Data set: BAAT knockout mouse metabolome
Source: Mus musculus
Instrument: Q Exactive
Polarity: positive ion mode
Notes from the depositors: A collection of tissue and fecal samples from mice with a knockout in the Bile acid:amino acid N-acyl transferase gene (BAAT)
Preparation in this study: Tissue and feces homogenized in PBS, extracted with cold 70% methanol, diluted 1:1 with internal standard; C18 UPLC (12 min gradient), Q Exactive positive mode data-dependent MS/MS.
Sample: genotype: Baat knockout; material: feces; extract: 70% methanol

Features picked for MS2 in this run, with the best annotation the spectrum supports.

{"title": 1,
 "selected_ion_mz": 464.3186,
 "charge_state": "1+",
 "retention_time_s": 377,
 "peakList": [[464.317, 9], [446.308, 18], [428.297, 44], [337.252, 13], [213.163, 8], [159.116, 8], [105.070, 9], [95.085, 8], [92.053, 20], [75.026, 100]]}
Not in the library, but it fragments like a known compound (CSCCNC1CCC2(C)C(C1)CC(O)C1C2CC(O)C2(C)C(C(C)CCC(=O)O)CCC12) offset by -18.0106 = -H2O. That gives C27H46NO3S+. The formula is firmer than the structure.
Peaks:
  m/z 75.026 C3H7S+
  m/z 92.053 C3H10NS+
  m/z 95.085 C7H11+
  m/z 105.070 C8H9+
  m/z 159.116 C12H15+
  m/z 213.163 C16H21+
  m/z 337.252 C24H33O+ (C3H13NO2S lost)
  m/z 428.297 C27H42NOS+ (2 H2O lost)
  m/z 446.308 C27H44NO2S+ (H2O lost)
  m/z 464.317 precursor

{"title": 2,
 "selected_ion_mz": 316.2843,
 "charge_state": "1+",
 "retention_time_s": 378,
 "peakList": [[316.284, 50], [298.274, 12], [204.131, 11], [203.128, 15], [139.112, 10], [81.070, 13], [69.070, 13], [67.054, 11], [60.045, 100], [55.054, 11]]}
The ion is C18H38NO3+.
Peaks:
  m/z 55.054 C4H7+
  m/z 60.045 C2H6NO+
  m/z 67.054 C5H7+
  m/z 69.070 C5H9+
  m/z 81.070 C6H9+
  m/z 139.112 C9H15O+ (C9H23NO2 lost)
  m/z 298.274 C18H36NO2+ (H2O lost)
  m/z 316.284 precursor
Possible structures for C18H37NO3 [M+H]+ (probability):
  11% Prosopine, CC(O)CCCCCCCCCCC1CCC(O)C(CO)N1
  89% other

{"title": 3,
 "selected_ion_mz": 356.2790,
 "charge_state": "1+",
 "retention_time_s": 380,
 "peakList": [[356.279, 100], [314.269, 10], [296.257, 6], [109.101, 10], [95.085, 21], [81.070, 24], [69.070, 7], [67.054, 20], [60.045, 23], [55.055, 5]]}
The ion is C20H38NO4+.
Peaks:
  m/z 55.055 C4H7+
  m/z 60.045 C2H6NO+
  m/z 67.054 C5H7+
  m/z 69.070 C5H9+
  m/z 81.070 C6H9+
  m/z 95.085 C7H11+
  m/z 109.101 C8H13+
  m/z 296.257 C18H34NO2+ (C2H4O2 lost)
  m/z 314.269 C18H36NO3+ (C2H2O lost)
  m/z 356.279 precursor

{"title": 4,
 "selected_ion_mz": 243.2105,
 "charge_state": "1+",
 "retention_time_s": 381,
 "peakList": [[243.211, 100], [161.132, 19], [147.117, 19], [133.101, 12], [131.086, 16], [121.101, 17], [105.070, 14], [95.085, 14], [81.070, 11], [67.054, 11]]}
The ion is C18H27+.
Peaks:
  m/z 67.054 C5H7+ (C13H20 lost)
  m/z 81.070 C6H9+ (C12H18 lost)
  m/z 95.085 C7H11+ (C11H16 lost)
  m/z 105.070 C8H9+ (C10H18 lost)
  m/z 121.101 C9H13+ (C9H14 lost)
  m/z 131.086 C10H11+ (C8H16 lost)
  m/z 133.101 C10H13+ (C8H14 lost)
  m/z 147.117 C11H15+ (C7H12 lost)
  m/z 161.132 C12H17+ (C6H10 lost)
  m/z 243.211 precursor

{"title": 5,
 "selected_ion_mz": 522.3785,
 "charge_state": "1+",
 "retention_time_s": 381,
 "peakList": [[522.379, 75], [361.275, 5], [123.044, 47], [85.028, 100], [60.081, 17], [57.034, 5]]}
Ion C30H52NO6+, likely [M+H]+ of C30H51NO6; structure open. Likely class: Fatty Acyls.
Peaks:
  m/z 57.034 C3H5O+
  m/z 60.081 C3H10N+
  m/z 85.028 C4H5O2+
  m/z 123.044 C7H7O2+
  m/z 522.379 precursor
Possible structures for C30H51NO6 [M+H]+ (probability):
  18% C[N+](C)(C)CC(CC(=O)[O-])OC(=O)CCCCCCCCCCCCCCCCc1cc(O)cc(O)c1 (in silico)
  3% CC(CCCCCCCCCCCCCCc1cc(O)cc(O)c1)C(=O)OC(CC(=O)[O-])C[N+](C)(C)C (in silico)
  79% other

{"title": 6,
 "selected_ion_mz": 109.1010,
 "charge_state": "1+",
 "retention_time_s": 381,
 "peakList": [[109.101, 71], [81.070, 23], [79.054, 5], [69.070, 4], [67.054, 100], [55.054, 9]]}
The ion is C8H13+.
Peaks:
  m/z 55.054 C4H7+ (C4H6 lost)
  m/z 67.054 C5H7+ (C3H6 lost)
  m/z 69.070 C5H9+ (C3H4 lost)
  m/z 79.054 C6H7+ (C2H6 lost)
  m/z 81.070 C6H9+ (C2H4 lost)
  m/z 109.101 precursor

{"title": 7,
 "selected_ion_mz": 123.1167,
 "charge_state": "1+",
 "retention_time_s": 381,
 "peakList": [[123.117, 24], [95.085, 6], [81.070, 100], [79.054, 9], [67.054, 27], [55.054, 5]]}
The ion is C9H15+.
Peaks:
  m/z 55.054 C4H7+ (C5H8 lost)
  m/z 67.054 C5H7+ (C4H8 lost)
  m/z 79.054 C6H7+ (C3H8 lost)
  m/z 81.070 C6H9+ (C3H6 lost)
  m/z 95.085 C7H11+ (C2H4 lost)
  m/z 123.117 precursor

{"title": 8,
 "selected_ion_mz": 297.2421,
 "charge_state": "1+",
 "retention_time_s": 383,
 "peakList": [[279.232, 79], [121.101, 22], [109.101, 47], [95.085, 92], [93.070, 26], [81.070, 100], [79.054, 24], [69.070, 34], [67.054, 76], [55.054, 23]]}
The ion is C18H33O3+.
Peaks:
  m/z 55.054 C4H7+
  m/z 67.054 C5H7+
  m/z 69.070 C5H9+
  m/z 79.054 C6H7+
  m/z 81.070 C6H9+
  m/z 93.070 C7H9+
  m/z 95.085 C7H11+
  m/z 109.101 C8H13+ (C10H20O3 lost)
  m/z 121.101 C9H13+ (C9H20O3 lost)
  m/z 279.232 C18H31O2+ (H2O lost)

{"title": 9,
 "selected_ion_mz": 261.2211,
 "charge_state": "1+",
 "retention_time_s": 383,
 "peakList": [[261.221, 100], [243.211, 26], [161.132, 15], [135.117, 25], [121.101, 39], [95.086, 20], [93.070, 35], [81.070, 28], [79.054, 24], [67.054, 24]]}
The ion is C18H29O+.
Peaks:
  m/z 67.054 C5H7+ (C13H22O lost)
  m/z 79.054 C6H7+ (C12H22O lost)
  m/z 81.070 C6H9+ (C12H20O lost)
  m/z 93.070 C7H9+ (C11H20O lost)
  m/z 95.086 C7H11+ (C11H18O lost)
  m/z 121.101 C9H13+ (C9H16O lost)
  m/z 135.117 C10H15+ (C8H14O lost)
  m/z 161.132 C12H17+ (C6H12O lost)
  m/z 243.211 C18H27+ (H2O lost)
  m/z 261.221 precursor

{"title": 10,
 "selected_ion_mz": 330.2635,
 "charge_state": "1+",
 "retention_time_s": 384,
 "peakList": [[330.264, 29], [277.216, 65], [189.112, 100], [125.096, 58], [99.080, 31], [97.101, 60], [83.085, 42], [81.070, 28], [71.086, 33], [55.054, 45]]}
Ion C18H36NO4+, likely [M+NH4]+ of C18H32O4; structure open.
Peaks:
  m/z 55.054 C4H7+
  m/z 71.086 C5H11+
  m/z 81.070 C6H9+
  m/z 83.085 C6H11+
  m/z 97.101 C7H13+
  m/z 99.080 C6H11O+
  m/z 125.096 C8H13O+
  m/z 189.112 C9H17O4+ (C9H19N lost)
  m/z 277.216 C18H29O2+ (2 H2O + NH3 lost)
  m/z 330.264 precursor

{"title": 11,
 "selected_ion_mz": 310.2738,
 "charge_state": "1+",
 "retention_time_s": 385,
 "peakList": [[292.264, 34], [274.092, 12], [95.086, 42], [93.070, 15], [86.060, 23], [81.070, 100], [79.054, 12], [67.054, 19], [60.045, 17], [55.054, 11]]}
The ion is C19H36NO2+.
Peaks:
  m/z 55.054 C4H7+
  m/z 60.045 C2H6NO+
  m/z 67.054 C5H7+
  m/z 79.054 C6H7+
  m/z 81.070 C6H9+
  m/z 86.060 C4H8NO+
  m/z 93.070 C7H9+
  m/z 95.086 C7H11+
  m/z 292.264 C19H34NO+ (H2O lost)

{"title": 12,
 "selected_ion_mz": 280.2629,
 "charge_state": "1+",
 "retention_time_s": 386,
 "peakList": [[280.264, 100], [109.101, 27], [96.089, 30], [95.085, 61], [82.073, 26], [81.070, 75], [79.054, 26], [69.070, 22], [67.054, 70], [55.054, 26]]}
The ion is C18H34NO+.
Peaks:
  m/z 55.054 C4H7+
  m/z 67.054 C5H7+
  m/z 69.070 C5H9+
  m/z 79.054 C6H7+
  m/z 81.070 C6H9+ (C12H25NO lost)
  m/z 95.085 C7H11+ (C11H23NO lost)
  m/z 109.101 C8H13+ (C10H21NO lost)
  m/z 280.264 precursor

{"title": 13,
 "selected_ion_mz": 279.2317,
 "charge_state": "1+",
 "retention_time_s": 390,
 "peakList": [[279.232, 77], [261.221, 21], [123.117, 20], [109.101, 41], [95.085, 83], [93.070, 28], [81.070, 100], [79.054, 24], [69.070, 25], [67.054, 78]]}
The ion is C18H31O2+. Likely class: Fatty Acyls.
Peaks:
  m/z 67.054 C5H7+
  m/z 69.070 C5H9+
  m/z 79.054 C6H7+
  m/z 81.070 C6H9+ (C12H22O2 lost)
  m/z 93.070 C7H9+ (C11H22O2 lost)
  m/z 95.085 C7H11+ (C11H20O2 lost)
  m/z 109.101 C8H13+ (C10H18O2 lost)
  m/z 123.117 C9H15+ (C9H16O2 lost)
  m/z 261.221 C18H29O+ (H2O lost)
  m/z 279.232 precursor

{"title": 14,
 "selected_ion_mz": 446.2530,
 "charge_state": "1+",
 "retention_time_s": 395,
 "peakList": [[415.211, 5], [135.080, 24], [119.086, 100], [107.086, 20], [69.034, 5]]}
Ion C25H36NO6+, likely [M+NH4]+ of C25H32O6; structure open.
Peaks:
  m/z 69.034 C4H5O+
  m/z 107.086 C8H11+
  m/z 119.086 C9H11+
  m/z 135.080 C9H11O+
  m/z 415.211 C24H31O6+ (CH5N lost)
Possible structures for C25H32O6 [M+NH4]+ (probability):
  13% Cc1ccc(C2OC(C(O)CO)C3OC(c4ccc(C)c(C)c4)OC(C)C3O2)cc1C
  9% Cc1ccc(C2OC3COC(c4ccc(C(C)C)cc4)OC3C(C(O)CO)O2)cc1C
  5% Cc1ccc(C2OCC3OC(c4ccc(C(C)C)cc4)OC(C(O)CO)C3O2)cc1C
  73% other

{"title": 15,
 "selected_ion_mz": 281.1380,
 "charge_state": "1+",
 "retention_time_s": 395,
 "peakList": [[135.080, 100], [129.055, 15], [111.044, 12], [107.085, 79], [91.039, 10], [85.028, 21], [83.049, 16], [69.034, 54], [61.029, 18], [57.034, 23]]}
The ion is C15H21O5+.
Peaks:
  m/z 57.034 C3H5O+
  m/z 61.029 C2H5O2+
  m/z 69.034 C4H5O+
  m/z 83.049 C5H7O+ (C10H14O4 lost)
  m/z 85.028 C4H5O2+ (C11H16O3 lost)
  m/z 91.039 C3H7O3+ (C12H14O2 lost)
  m/z 107.085 C8H11+ (C7H10O5 lost)
  m/z 111.044 C6H7O2+ (C9H14O3 lost)
  m/z 129.055 C6H9O3+ (C9H12O2 lost)
  m/z 135.080 C9H11O+ (C6H10O4 lost)
Possible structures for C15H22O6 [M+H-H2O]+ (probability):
  27% Cc1ccc(C2OC(CO)C(O)C(C(O)CO)O2)cc1C
  9% Cc1ccc(C2OCC(O)C(C(O)C(O)CO)O2)cc1C
  7% Cc1ccc(C2OCC(O)C(C(O)C(O)CO)O2)c(C)c1
  57% other

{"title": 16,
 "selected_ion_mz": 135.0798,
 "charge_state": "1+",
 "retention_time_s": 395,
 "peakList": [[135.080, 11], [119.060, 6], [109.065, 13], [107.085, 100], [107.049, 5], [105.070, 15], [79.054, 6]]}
The ion is C9H11O+. Likely class: Benzene and substituted derivatives. Possibly formed in the source.
Peaks:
  m/z 79.054 C6H7+ (C3H4O lost)
  m/z 105.070 C8H9+ (CH2O lost)
  m/z 107.049 C7H7O+ (C2H4 lost)
  m/z 107.085 C8H11+ (CO lost)
  m/z 109.065 C7H9O+ (C2H2 lost)
  m/z 135.080 precursor

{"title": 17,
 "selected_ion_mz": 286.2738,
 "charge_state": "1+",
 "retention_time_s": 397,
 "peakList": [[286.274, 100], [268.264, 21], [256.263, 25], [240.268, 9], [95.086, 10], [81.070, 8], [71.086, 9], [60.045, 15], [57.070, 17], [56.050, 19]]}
The ion is C17H36NO2+. Likely class: Organooxygen compounds.
Peaks:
  m/z 56.050 C3H6N+
  m/z 57.070 C4H9+
  m/z 60.045 C2H6NO+
  m/z 71.086 C5H11+
  m/z 81.070 C6H9+
  m/z 95.086 C7H11+ (C10H25NO2 lost)
  m/z 240.268 C16H34N+ (CH2O2 lost)
  m/z 256.263 C16H34NO+ (CH2O lost)
  m/z 268.264 C17H34NO+ (H2O lost)
  m/z 286.274 precursor

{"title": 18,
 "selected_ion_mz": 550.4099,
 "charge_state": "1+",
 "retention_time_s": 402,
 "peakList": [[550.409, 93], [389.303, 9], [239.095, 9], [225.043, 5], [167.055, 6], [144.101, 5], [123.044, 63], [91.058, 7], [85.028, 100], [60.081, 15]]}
Ion C32H56NO6+, likely [M+H]+ of C32H55NO6; structure open. Likely class: Fatty Acyls.
Peaks:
  m/z 60.081 C3H10N+
  m/z 85.028 C4H5O2+
  m/z 123.044 C7H7O2+
  m/z 144.101 C7H14NO2+
  m/z 167.055 C5H11O6+
  m/z 550.409 precursor
Possible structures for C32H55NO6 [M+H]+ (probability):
  23% C[N+](C)(C)CC(CC(=O)[O-])OC(=O)CCCCCCCCCCCCCCCCCCc1cc(O)cc(O)c1 (in silico)
  77% other

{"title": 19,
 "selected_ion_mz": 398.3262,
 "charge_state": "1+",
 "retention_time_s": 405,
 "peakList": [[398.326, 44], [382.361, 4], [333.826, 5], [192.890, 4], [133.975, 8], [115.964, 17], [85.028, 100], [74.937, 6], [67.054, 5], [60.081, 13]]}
[M+H]+ of CAR 16:1, C23H43NO4 (rule-based lipid annotation). The chain is known only by its carbons and double bonds.
Peaks:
  m/z 60.081 C3H10N+
  m/z 67.054 C5H7+
  m/z 85.028 C4H5O2+
  m/z 398.326 precursor

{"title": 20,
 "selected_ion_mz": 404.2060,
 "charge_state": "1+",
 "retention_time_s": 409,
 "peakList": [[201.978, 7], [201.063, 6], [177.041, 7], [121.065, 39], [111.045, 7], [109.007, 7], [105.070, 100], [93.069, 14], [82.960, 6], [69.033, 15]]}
Ion C22H30NO6+, likely [M+NH4]+ of C22H26O6; structure open.
Peaks:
  m/z 69.033 C4H5O+
  m/z 93.069 C7H9+
  m/z 105.070 C8H9+
  m/z 111.045 C6H7O2+
  m/z 121.065 C8H9O+
Possible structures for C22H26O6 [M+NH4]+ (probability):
  47% Cc1ccc(C2OC3COC(c4ccc(C)cc4)OC3C(C(O)CO)O2)cc1
  9% Cc1ccc(C2OCC(C(O)C(O)C3COC(c4ccc(C)cc4)O3)O2)cc1
  4% Cc1ccccc1C1OC2COC(c3ccccc3C)OC2C(C(O)CO)O1
  3% Cc1ccc(C2OCC(C3OC(c4ccc(C)cc4)OC3C(O)CO)O2)cc1
  37% other
